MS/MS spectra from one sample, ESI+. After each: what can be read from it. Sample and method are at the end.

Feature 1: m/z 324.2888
324.2891 24 C20H38NO2+ precursor
307.2628 5 C20H35O2+ loss of NH3
307.2264 6
294.2136 9
293.2103 67
109.1014 7 C8H13+
107.0858 6 C8H11+
97.1015 8 C7H13+
95.0858 15 C7H11+
93.0703 7 C7H9+
83.0859 6 C6H11+
81.0703 22 C6H9+
79.0547 7 C6H7+
71.0860 11 C5H11+
69.0704 12 C5H9+
67.0548 20 C5H7+
62.0607 100 C2H8NO+
55.0550 11 C4H7+
Call: Lipid: NAE 18:2 (C20H37NO2, [M+H]+). Retention time: 186 s.

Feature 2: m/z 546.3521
546.3513 24 C26H54NNaO7P+ precursor
488.2821 7
487.2784 28 C23H45NaO7P+ loss of C3H9N
361.2729 16
184.0730 21
146.9814 12 C2H5NaO4P+
106.0501 7 C3H8NO3+
104.1072 100 C5H14NO+
98.9844 10
91.0544 10 C7H7+
89.0600 9
88.0396 16 C3H6NO2+
86.0968 27 C5H12N+
81.0704 9 C6H9+
79.0547 7 C6H7+
71.0860 8 C5H11+
67.0548 11 C5H7+
57.0705 7 C4H9+
Call: Lipid LPC 18:0 (C26H54NO7P, [M+Na]+); chains and positions are not fixed. Confidence 0.91. Retention time: 186 s.

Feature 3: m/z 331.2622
331.2622 100 C22H35O2+ precursor
312.3252 49
145.1010 18 C11H13+
133.1011 24 C10H13+
131.0855 29 C10H11+
119.0856 34 C9H11+
117.0698 20 C9H9+
105.0701 52 C8H9+
95.0858 44 C7H11+
93.0702 31 C7H9+
91.0546 84 C7H7+
83.0859 22 C6H11+
81.0703 53 C6H9+
79.0548 23 C6H7+
69.0704 29 C5H9+
67.0548 46 C5H7+
60.0451 60
55.0549 28 C4H7+
Call: Composition C22H35O2+; not identified further. Confidence 0.99. Retention time: 186 s.
Ranked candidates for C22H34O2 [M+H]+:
0.06 10-[5]-ladderane-decanoic acid, O=C(O)CCCCCCCCCC1CC2C1C1C3C4CCC4C3C21
0.94 something else

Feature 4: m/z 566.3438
564.4612 11
426.3284 26
425.3247 100 C25H45O5+
341.3040 8 C21H41O3+
270.2784 9 C17H36NO+
184.0731 81 C5H15NO4P+
124.9997 19 C2H6O4P+
104.1072 28 C5H14NO+
95.0858 14 C7H11+
86.0968 33 C5H12N+
85.1015 8 C6H13+
85.0288 56 C4H5O2+
81.0703 17 C6H9+
71.0861 16 C5H11+
67.0548 8 C5H7+
60.0814 8 C3H10N+
57.0706 24 C4H9+
57.0342 10 C3H5O+
Call: Composition C27H53NO9P+; not identified further. Class: Glycerophospholipids. Confidence 0.92. Retention time: 187 s.

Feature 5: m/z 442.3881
442.3883 45 C26H52NO4+ precursor
95.0858 5 C7H11+
85.0288 100 C4H5O2+
60.0814 10 C3H10N+
Call: Fragments are those of a acylcarnitine. Mass fits CAR 19:0, C26H51NO4, as [M+H]+. Retention time: 187 s.

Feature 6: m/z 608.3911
608.3899 8 C30H59NO9P+ precursor
467.3752 5 C28H51O5+
341.3042 7 C21H41O3+
185.0769 5
184.0731 100 C5H15NO4P+
124.9998 24 C2H6O4P+
86.0968 35 C5H12N+
81.0704 4 C6H9+
67.0548 4 C5H7+
60.0814 7 C3H10N+
57.0706 4 C4H9+
Call: Composition C30H59NO9P+; not identified further. Class: Glycerophospholipids. Confidence 0.98. Retention time: 187 s.

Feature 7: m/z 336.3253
336.3251 35 C22H42NO+ precursor
319.2993 43 C22H39O+ loss of NH3
301.2880 22 C22H37+ loss of H2O + NH3
121.1011 21 C9H13+
109.1013 46 C8H13+
107.0856 18 C8H11+
97.1015 30 C7H13+
95.0858 86 C7H11+
93.0702 31 C7H9+
91.0545 18 C7H7+
83.0859 47 C6H11+
81.0703 100 C6H9+
79.0547 25 C6H7+
71.0861 18 C5H11+
69.0704 72 C5H9+
67.0548 83 C5H7+
57.0705 29 C4H9+
55.0549 59 C4H7+
Call: Composition C22H42NO+; not identified further. Confidence 0.99. Retention time: 188 s.

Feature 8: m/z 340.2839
340.2837 100 C20H38NO3+ precursor
324.3610 17
298.2730 21 C18H36NO2+ loss of C2H2O
280.2626 16 C18H34NO+ loss of C2H4O2
109.1013 22 C8H13+
97.1014 21 C7H13+
95.0858 41 C7H11+
91.0546 10 C7H7+
85.1016 24 C6H13+
83.0859 28 C6H11+
81.0703 38 C6H9+
71.0861 49 C5H11+
69.0704 37 C5H9+
67.0548 30 C5H7+
60.0450 25 C2H6NO+
57.0705 83 C4H9+
57.0342 15 C3H5O+
55.0549 30 C4H7+
Call: Composition C20H38NO3+; not identified further. Confidence 0.99. Retention time: 189 s.

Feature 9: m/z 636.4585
185.0767 5
184.0731 100 C5H15NO4P+
124.9998 20 C2H6O4P+
86.0968 30 C5H12N+
60.0814 6 C3H10N+
Call: PC 25:0, C33H66NO8P, [M+H]+; phosphatidylcholine by its class-specific fragments. Retention time: 189 s.

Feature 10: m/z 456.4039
456.4038 46 C27H54NO4+ precursor
85.0288 100 C4H5O2+
60.0814 10 C3H10N+
Call: CAR 20:0, C27H53NO4, [M+H]+; acylcarnitine by its class-specific fragments. Retention time: 189 s.

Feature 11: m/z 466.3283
466.3282 77 C23H49NO6P+ precursor
449.3207 12
448.3183 32 C23H47NO5P+ loss of H2O
392.2933 7 C20H43NO4P+ loss of C3H6O2
313.3277 13
312.3250 50 C20H42NO+
295.3180 23
294.3148 100 C20H40N+
155.0102 13 C3H8O5P+
98.9845 10 H4O4P+
84.0812 28 C5H10N+
83.0858 7 C6H11+
70.0658 7 C4H8N+
69.0705 11 C5H9+
62.0607 8 C2H8NO+
57.0706 9 C4H9+
56.0500 8 C3H6N+
55.0550 11 C4H7+
Call: C23H49NO6P+; most likely C23H48NO6P as [M+H]+. No structure assigned. Class: Glycerophospholipids. Confidence 0.95. Retention time: 190 s.

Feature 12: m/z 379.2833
379.2835 95 C23H39O4+ precursor
287.2362 100 C20H31O+ loss of C3H8O3
269.2253 51
203.1789 25 C15H23+
171.1167 24 C13H15+
147.1165 23 C11H15+
133.1012 32 C10H13+
131.0855 31 C10H11+
121.1011 39 C9H13+
119.0856 43 C9H11+
107.0857 26 C8H11+
105.0701 42 C8H9+
95.0858 46 C7H11+
93.0702 48 C7H9+
91.0545 60 C7H7+
81.0703 54 C6H9+
79.0546 40 C6H7+
67.0548 47 C5H7+
Call: Composition C23H39O4+; not identified further. Confidence 1.00. Retention time: 190 s.

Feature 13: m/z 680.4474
185.0766 7
184.0731 100 C5H15NO4P+
124.9998 19 C2H6O4P+
86.0968 30 C5H12N+
60.0814 6 C3H10N+
Call: Composition C34H67NO10P+; not identified further. Class: Glycerophospholipids. Confidence 0.99. Retention time: 190 s.

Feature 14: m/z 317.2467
317.2466 100 C21H33O2+ precursor
285.2201 37
267.2098 19 C20H27+ loss of CH6O2
159.1169 18 C12H15+
145.1010 31 C11H13+
133.1011 19 C10H13+
131.0854 49 C10H11+
129.0697 23 C10H9+
119.0855 34 C9H11+
117.0699 28 C9H9+
105.0701 52 C8H9+
95.0858 29 C7H11+
93.0701 25 C7H9+
91.0545 64 C7H7+
81.0703 43 C6H9+
79.0548 24 C6H7+
67.0548 40 C5H7+
55.0549 18 C4H7+
Call: Composition C21H33O2+; not identified further. Confidence 1.00. Retention time: 191 s.

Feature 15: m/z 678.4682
185.0766 5
184.0730 100 C5H15NO4P+
124.9997 21 C2H6O4P+
86.0968 29 C5H12N+
60.0814 6 C3H10N+
Call: Composition C35H69NO9P+; not identified further. Class: Glycerophospholipids. Confidence 0.98. Retention time: 192 s.

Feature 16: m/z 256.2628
256.2628 100 C16H34NO+ precursor
190.0006 2
116.1069 2 C6H14NO+
104.1071 1
102.0916 8 C5H12NO+
100.0757 1 C5H10NO+
97.1014 1 C7H13+
95.0857 1 C7H11+
88.0760 15 C4H10NO+
85.1015 2 C6H13+
83.0859 2 C6H11+
81.0703 1 C6H9+
74.0605 5 C3H8NO+
71.0860 4 C5H11+
69.0704 3 C5H9+
67.0548 2 C5H7+
57.0705 12 C4H9+
55.0549 2 C4H7+
Call: C16H33NO, seen as [M+H]+. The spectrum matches Palmitamide, CCCCCCCCCCCCCCCC(N)=O (MSI level 2). Shorthand FA 16:0 amide. Chain isomers are possible. Retention time: 193 s.

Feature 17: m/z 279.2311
279.2309 42 C18H31O2+ precursor
149.0231 22
137.1322 10 C10H17+
135.1169 8 C10H15+
123.1168 20 C9H15+
121.1011 11 C9H13+
109.1013 38 C8H13+
107.0857 13 C8H11+
95.0858 78 C7H11+
93.0702 19 C7H9+
91.0545 10 C7H7+
83.0859 12 C6H11+
81.0703 100 C6H9+
79.0546 17 C6H7+
69.0704 19 C5H9+
67.0548 87 C5H7+
57.0705 11 C4H9+
55.0549 16 C4H7+
Call: Composition C18H31O2+; not identified further. Class: Fatty Acyls. Confidence 1.00. Retention time: 193 s.

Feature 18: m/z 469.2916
469.2914 100 C27H42NaO5+ precursor
467.3297 4
449.3219 2
344.2264 6
343.2233 22 C20H32NaO3+
313.3281 2
313.2727 2 C19H37O3+
295.3181 6
155.0106 2
98.9845 4
85.0288 19 C4H5O2+
84.0811 2
75.0444 3 C3H7O2+
71.0862 3 C5H11+
69.0705 2 C5H9+
62.0607 4
60.0814 2
57.0706 4 C4H9+
Call: Composition C27H42NaO5+; not identified further. This ion alone may not settle the call. Confidence 0.93. Retention time: 194 s.

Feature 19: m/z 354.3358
354.3362 67 C22H44NO2+ precursor
319.2979 32
123.1169 26 C9H15+
121.1012 21 C9H13+
111.1169 39 C8H15+
109.1014 42 C8H13+
97.1015 87 C7H13+
95.0858 99 C7H11+
93.0702 23 C7H9+
85.1015 25 C6H13+
85.0288 67
83.0859 85 C6H11+
81.0703 100 C6H9+
71.0860 65 C5H11+
69.0704 97 C5H9+
67.0548 66 C5H7+
57.0706 90 C4H9+
55.0549 67 C4H7+
Call: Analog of FA 22:1 amide; mass difference +15.9949, +O. Likely C22H43NO2, observed as [M+H]+. The link is tentative. Retention time: 195 s.

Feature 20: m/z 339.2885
339.2884 100 C21H39O3+ precursor
135.1167 8 C10H15+
121.1013 12 C9H13+
109.1013 16 C8H13+
107.0857 10 C8H11+
97.1014 17 C7H13+
95.0858 34 C7H11+
93.0702 16 C7H9+
85.1016 8 C6H13+
83.0859 36 C6H11+
81.0703 37 C6H9+
79.0547 12 C6H7+
71.0861 16 C5H11+
69.0704 52 C5H9+
67.0548 34 C5H7+
57.0705 30 C4H9+
57.0342 19 C3H5O+
55.0549 39 C4H7+
Call: Composition C21H39O3+; not identified further. Class: Glycerolipids. Confidence 1.00. Retention time: 195 s.

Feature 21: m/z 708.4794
185.0766 8
184.0731 100 C5H15NO4P+
124.9998 21 C2H6O4P+
86.0968 30 C5H12N+
60.0814 6 C3H10N+
Call: Composition C36H71NO10P+; not identified further. Class: Glycerophospholipids. Confidence 0.97. Retention time: 197 s.

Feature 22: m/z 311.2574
279.2312 79 C18H31O2+ loss of CH4O
261.2216 22 C18H29O+ loss of CH6O2
135.1171 22 C10H15+
121.1012 22 C9H13+
109.1012 45 C8H13+
107.0857 34 C8H11+
97.1015 38 C7H13+
95.0858 85 C7H11+
93.0701 41 C7H9+
91.0546 37 C7H7+
83.0860 33 C6H11+
81.0703 100 C6H9+
79.0546 31 C6H7+
71.0861 83 C5H11+
69.0704 69 C5H9+
67.0548 91 C5H7+
57.0706 79 C4H9+
55.0549 49 C4H7+
Call: Composition C19H35O3+; not identified further. Possibly formed in the source. Confidence 1.00. Retention time: 197 s.

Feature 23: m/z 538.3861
398.3701 7
397.3666 26 C25H49O3+
355.3203 5 C22H43O3+
184.0732 23 C5H15NO4P+
155.0102 4 C3H8O5P+
124.9998 17 C2H6O4P+
104.1072 100 C5H14NO+
98.9845 8 H4O4P+
95.0859 5 C7H11+
89.0601 7
88.0397 4 C3H6NO2+
86.0968 28 C5H12N+
85.1016 5 C6H13+
71.0861 9 C5H11+
62.0607 10 C2H8NO+
60.0814 12 C3H10N+
57.0706 15 C4H9+
Call: Composition C27H57NO7P+; not identified further. Class: Glycerophospholipids. Confidence 1.00. Retention time: 198 s.

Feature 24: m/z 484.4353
484.4352 44 C29H58NO4+ precursor
313.2729 4 C19H37O3+
133.1011 5 C10H13+
86.0321 4
85.0288 100 C4H5O2+
60.0814 10 C3H10N+
Call: Fragments are those of a acylcarnitine. Mass fits CAR 22:0, C29H57NO4, as [M+H]+. The spectrum gives chain length, not branching or attachment site. Retention time: 198 s.

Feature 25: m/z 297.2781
265.2522 39 C18H33O+ loss of CH4O
247.2417 51 C18H31+ loss of CH6O2
135.1167 37 C10H15+
121.1012 35 C9H13+
109.1013 36 C8H13+
107.0858 33 C8H11+
97.1015 59 C7H13+
95.0858 71 C7H11+
93.0703 37 C7H9+
85.1016 23 C6H13+
83.0859 66 C6H11+
81.0703 72 C6H9+
79.0547 27 C6H7+
71.0861 49 C5H11+
69.0704 100 C5H9+
67.0548 55 C5H7+
57.0706 72 C4H9+
55.0549 70 C4H7+
Call: Composition C19H37O2+; not identified further. Class: Fatty Acyls. Possibly formed in the source. Confidence 1.00. Retention time: 199 s.

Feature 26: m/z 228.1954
228.1957 14 C13H26NO2+ precursor
211.1690 9 C13H23O2+ loss of NH3
193.1585 26 C13H21O+ loss of H2O + NH3
175.1479 39 C13H19+ loss of 2 H2O + NH3
133.1012 11 C10H13+ loss of C3H13NO2
119.0856 12 C9H11+
111.0807 9 C7H11O+
109.1014 49 C8H13+
107.0857 12 C8H11+
97.1015 20 C7H13+
95.0858 100 C7H11+
93.0702 17 C7H9+
83.0860 35 C6H11+
81.0703 57 C6H9+
79.0547 11 C6H7+
69.0704 22 C5H9+
67.0548 55 C5H7+
55.0549 35 C4H7+
Call: Composition C13H26NO2+; not identified further. Confidence 1.00. Retention time: 199 s.

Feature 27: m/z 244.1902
244.1909 29 C13H26NO3+ precursor
226.1799 50 C13H24NO2+ loss of H2O
181.1583 82 C12H21O+ loss of CH5NO2
163.1478 88 C12H19+ loss of CH7NO3
121.1012 42 C9H13+
113.0346 49
112.0506 28
107.0858 46 C8H11+
97.1014 68 C7H13+
95.0858 53 C7H11+
93.0702 42 C7H9+
83.0859 100 C6H11+
81.0703 80 C6H9+
79.0547 31 C6H7+
69.0705 72 C5H9+
67.0548 43 C5H7+
57.0706 31 C4H9+
55.0549 90 C4H7+
Call: Level 3: related to the [M+H]+ ion of Brassylic acid, O=C(O)CCCCCCCCCCCC(=O)O, with +HN -O (-0.9840 Da). Formula C13H25NO3, [M+H]+. Likely change: O replaced by NH (such as acid to amide). The scaffold is a hypothesis. Retention time: 200 s.

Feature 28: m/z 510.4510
510.4510 45 C31H60NO4+ precursor
337.2728 4 C21H37O3+
88.0397 6 C3H6NO2+
85.0288 100 C4H5O2+
81.0703 4 C6H9+
60.0814 11 C3H10N+
Call: Composition C31H60NO4+; not identified further. Class: Fatty Acyls. Confidence 0.98. Retention time: 200 s.

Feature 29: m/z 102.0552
102.0552 32 C4H8NO2+ precursor
100.0760 16
86.0321 4
85.0288 100 C4H5O2+ loss of NH3
84.0448 12 C4H6NO+ loss of H2O
60.0814 6
60.0450 23 C2H6NO+ loss of C2H2O
59.0610 28
58.0658 12 C3H8N+ loss of CO2
57.0342 11 C3H5O+ loss of CH3NO
56.0502 18 C3H6N+ loss of CH2O2
55.0549 5
Call: Composition C4H8NO2+; not identified further. Confidence 1.00. Retention time: 202 s.

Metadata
Source: Mus musculus
MS platform: Q Exactive Plus
Material: oesophagus
Health: acute Chagas disease
Method: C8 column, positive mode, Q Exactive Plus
Time: 17 days after infection
Strain: C3H/HeJ
Treatment: infected, carnitine
Project: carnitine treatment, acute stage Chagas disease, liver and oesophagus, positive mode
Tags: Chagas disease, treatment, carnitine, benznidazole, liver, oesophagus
